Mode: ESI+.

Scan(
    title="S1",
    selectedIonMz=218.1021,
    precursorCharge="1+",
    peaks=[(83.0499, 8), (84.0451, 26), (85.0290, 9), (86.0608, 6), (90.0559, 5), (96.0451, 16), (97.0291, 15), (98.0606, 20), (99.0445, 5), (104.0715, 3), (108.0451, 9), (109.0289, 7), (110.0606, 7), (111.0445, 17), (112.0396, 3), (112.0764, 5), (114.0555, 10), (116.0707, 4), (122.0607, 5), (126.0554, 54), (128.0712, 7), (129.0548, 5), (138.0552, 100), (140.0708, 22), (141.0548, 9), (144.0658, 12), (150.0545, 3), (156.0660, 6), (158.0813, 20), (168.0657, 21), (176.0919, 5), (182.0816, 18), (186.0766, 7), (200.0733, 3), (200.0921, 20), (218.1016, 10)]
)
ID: Composition C9H16NO5+; not identified further. Elutes at 0.7 min.

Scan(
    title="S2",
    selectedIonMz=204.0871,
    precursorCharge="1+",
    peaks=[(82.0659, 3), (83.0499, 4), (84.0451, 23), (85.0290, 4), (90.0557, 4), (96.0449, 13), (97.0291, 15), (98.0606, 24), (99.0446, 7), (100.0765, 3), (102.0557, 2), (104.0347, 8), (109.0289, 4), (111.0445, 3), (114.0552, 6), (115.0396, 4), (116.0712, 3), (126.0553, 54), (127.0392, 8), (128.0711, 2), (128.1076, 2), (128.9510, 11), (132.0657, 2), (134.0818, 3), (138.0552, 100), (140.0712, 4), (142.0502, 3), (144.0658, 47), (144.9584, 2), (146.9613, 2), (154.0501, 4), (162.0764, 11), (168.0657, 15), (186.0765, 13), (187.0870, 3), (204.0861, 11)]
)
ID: Composition C8H14NO5+; not identified further. Elutes at 0.8 min.

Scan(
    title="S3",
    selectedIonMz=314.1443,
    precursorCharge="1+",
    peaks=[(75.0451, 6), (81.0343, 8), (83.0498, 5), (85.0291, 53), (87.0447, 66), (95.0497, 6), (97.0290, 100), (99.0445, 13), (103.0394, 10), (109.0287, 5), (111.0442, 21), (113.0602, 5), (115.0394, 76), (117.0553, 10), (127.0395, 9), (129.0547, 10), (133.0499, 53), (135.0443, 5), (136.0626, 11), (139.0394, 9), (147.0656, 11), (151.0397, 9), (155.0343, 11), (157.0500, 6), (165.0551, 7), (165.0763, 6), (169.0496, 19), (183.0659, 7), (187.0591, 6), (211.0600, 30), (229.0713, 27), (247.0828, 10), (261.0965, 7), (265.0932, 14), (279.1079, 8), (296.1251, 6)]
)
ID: Likely formula C11H20O9 ([M+NH4]+, ion C11H24NO9+). Class: Organooxygen compounds. Elutes at 0.8 min.

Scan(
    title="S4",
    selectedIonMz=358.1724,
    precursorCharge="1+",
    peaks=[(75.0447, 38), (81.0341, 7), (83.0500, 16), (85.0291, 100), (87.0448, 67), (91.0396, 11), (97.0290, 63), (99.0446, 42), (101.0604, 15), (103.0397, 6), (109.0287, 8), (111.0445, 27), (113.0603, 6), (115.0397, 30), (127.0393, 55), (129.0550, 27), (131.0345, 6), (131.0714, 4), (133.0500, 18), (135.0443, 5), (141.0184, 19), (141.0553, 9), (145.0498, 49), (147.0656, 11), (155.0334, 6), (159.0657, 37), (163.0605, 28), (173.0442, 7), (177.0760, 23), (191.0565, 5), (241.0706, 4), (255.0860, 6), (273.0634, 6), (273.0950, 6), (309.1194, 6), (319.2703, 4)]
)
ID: Likely formula C13H24O10 ([M+NH4]+, ion C13H28NO10+). Class: Organooxygen compounds. Elutes at 0.8 min.

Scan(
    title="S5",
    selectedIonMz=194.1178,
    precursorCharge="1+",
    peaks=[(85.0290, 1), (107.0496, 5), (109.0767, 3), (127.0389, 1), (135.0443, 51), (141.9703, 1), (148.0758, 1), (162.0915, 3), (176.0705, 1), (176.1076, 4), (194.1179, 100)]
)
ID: Composition C11H16NO2+; not identified further. Elutes at 0.9 min.

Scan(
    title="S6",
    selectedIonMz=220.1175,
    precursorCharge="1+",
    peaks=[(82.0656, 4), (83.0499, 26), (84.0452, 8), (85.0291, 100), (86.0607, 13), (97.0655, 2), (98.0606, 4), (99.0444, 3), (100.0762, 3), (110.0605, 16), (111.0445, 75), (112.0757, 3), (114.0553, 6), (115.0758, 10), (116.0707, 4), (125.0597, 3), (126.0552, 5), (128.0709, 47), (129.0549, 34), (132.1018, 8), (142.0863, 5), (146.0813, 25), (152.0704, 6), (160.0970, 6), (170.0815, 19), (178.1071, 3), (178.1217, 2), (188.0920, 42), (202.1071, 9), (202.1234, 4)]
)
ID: Likely formula C9H17NO5 ([M+H]+, ion C9H18NO5+). Class: Organooxygen compounds. Elutes at 0.9 min.

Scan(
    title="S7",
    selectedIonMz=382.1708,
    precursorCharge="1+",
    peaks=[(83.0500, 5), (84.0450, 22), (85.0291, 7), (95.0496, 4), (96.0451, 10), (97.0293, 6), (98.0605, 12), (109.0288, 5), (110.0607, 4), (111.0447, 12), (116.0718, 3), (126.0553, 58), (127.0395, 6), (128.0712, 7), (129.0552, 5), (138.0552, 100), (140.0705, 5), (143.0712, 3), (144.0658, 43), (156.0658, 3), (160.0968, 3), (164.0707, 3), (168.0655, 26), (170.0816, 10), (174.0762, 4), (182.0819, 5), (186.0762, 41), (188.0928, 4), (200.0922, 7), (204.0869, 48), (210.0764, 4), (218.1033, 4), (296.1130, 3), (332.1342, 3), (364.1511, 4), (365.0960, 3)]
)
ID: Likely formula C15H27NO10 ([M+H]+, ion C15H28NO10+). Class: Organooxygen compounds. Elutes at 0.9 min.

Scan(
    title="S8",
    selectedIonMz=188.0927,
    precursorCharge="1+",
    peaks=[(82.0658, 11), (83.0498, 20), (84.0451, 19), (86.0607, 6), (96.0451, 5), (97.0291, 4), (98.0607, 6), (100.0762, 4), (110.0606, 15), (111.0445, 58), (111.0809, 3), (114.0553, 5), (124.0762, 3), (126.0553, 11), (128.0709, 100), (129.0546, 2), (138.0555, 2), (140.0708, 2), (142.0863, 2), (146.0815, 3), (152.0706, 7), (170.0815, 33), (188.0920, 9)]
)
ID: Composition C8H14NO4+; not identified further. Class: Organooxygen compounds. Elutes at 1.1 min.

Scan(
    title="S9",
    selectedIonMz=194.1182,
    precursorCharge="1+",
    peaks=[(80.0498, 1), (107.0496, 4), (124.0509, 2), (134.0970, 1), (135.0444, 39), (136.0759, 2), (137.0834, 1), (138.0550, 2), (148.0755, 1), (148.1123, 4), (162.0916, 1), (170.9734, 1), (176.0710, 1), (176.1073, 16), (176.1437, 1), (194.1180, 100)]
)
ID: Composition C11H16NO2+; not identified further. Elutes at 1.4 min.

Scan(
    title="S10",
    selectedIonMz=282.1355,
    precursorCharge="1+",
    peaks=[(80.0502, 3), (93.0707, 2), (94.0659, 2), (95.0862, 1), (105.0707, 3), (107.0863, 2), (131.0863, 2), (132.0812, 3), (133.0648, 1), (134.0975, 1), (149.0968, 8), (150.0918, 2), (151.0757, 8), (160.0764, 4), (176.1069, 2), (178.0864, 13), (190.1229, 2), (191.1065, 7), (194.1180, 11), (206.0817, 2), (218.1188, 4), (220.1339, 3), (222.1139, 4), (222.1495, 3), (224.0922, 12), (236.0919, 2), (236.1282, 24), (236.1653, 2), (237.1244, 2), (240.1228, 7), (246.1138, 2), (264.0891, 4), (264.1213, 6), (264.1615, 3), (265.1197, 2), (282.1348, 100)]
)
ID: Likely formula C14H19NO5 ([M+H]+, ion C14H20NO5+). Elutes at 1.5 min.

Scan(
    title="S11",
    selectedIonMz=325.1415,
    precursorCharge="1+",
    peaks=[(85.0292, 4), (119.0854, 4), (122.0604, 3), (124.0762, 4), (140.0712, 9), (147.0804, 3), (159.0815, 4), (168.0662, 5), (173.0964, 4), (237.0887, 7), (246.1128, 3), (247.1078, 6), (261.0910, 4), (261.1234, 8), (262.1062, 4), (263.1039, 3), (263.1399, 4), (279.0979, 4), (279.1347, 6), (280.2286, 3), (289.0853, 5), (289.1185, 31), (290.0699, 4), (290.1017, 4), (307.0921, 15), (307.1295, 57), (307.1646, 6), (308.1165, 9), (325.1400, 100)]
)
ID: Composition C15H21N2O6+; not identified further. Elutes at 1.6 min.

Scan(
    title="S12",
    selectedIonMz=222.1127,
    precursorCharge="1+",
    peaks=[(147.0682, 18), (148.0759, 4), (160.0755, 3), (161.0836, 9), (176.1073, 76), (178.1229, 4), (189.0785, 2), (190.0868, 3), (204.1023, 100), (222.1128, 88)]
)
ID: Likely formula C12H15NO3 ([M+H]+, ion C12H16NO3+). Elutes at 2.0 min.

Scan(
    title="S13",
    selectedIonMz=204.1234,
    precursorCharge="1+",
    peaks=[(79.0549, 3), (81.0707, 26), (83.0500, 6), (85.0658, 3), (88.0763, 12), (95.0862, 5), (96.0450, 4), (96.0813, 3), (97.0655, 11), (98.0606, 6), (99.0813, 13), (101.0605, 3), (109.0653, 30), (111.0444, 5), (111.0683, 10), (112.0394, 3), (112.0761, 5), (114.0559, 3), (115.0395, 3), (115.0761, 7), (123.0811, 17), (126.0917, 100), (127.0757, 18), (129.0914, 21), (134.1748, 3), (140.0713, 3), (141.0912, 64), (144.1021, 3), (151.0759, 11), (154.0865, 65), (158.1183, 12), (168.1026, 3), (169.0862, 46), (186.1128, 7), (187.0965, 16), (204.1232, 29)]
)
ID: Composition C9H18NO4+; not identified further. Elutes at 2.0 min.

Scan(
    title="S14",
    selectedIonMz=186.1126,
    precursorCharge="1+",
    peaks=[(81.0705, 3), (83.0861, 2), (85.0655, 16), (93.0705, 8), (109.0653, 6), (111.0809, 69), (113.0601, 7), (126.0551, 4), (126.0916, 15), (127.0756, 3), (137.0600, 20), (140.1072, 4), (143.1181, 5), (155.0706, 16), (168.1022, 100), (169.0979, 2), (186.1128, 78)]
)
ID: Composition C9H16NO3+; not identified further. Elutes at 2.0 min.

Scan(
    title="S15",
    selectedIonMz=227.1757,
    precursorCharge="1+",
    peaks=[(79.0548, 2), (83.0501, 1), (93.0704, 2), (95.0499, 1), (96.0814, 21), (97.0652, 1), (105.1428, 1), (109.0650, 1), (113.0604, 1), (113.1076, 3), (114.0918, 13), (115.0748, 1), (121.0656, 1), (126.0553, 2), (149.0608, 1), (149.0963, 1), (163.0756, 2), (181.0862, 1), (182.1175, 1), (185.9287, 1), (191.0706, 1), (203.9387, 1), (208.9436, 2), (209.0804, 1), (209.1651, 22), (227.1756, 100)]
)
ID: Composition C12H23N2O2+; not identified further. Elutes at 2.3 min.

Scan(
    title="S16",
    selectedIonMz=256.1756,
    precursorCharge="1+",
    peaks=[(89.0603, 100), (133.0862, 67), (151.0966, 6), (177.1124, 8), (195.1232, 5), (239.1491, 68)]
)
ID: pentaethylene glycol, OCCOCCOCCOCCOCCO; C10H22O6, [M+NH4]+. No standard was run. Class: Organooxygen compounds. Elutes at 2.3 min.
Ranked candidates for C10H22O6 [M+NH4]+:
- 91% pentaethylene glycol, OCCOCCOCCOCCOCCO
- 9% something else

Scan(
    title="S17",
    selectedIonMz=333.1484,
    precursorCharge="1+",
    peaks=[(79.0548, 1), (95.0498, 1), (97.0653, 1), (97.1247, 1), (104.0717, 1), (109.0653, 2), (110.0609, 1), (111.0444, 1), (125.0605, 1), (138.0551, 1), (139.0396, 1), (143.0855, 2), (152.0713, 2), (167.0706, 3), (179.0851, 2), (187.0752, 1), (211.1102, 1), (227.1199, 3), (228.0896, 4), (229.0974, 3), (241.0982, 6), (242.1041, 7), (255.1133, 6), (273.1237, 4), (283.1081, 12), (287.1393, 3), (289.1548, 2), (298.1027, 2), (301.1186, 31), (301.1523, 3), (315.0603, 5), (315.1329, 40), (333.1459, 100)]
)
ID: No annotation. Elutes at 2.4 min.

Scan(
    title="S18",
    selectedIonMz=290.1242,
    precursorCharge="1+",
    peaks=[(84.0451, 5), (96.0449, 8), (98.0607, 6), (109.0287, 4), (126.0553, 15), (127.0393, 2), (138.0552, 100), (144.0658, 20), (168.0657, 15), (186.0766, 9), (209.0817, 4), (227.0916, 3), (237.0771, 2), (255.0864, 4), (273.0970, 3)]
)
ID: Composition C12H20NO7+; not identified further. Class: Organooxygen compounds. Elutes at 2.4 min.
Ranked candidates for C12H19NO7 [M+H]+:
- 13% C=C(C)C(=O)OC1OC(CO)C(O)C(O)C1NC(C)=O
- 4% CC(=O)N(C(=O)C1CC1)C1C(O)OC(CO)C(O)C1O (in silico)
- 3% C=C(C)C(=O)OCC1OC(O)C(NC(C)=O)C(O)C1O
- 80% something else

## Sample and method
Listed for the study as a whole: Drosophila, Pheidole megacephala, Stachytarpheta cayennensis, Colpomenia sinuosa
Acquired on: Q Exactive
Extract: methanol (100%)
Method: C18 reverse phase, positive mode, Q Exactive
Material: seawater dissolved organic matter
Latitude and longitude as deposited: 21.65 N, 158.07 W
Project: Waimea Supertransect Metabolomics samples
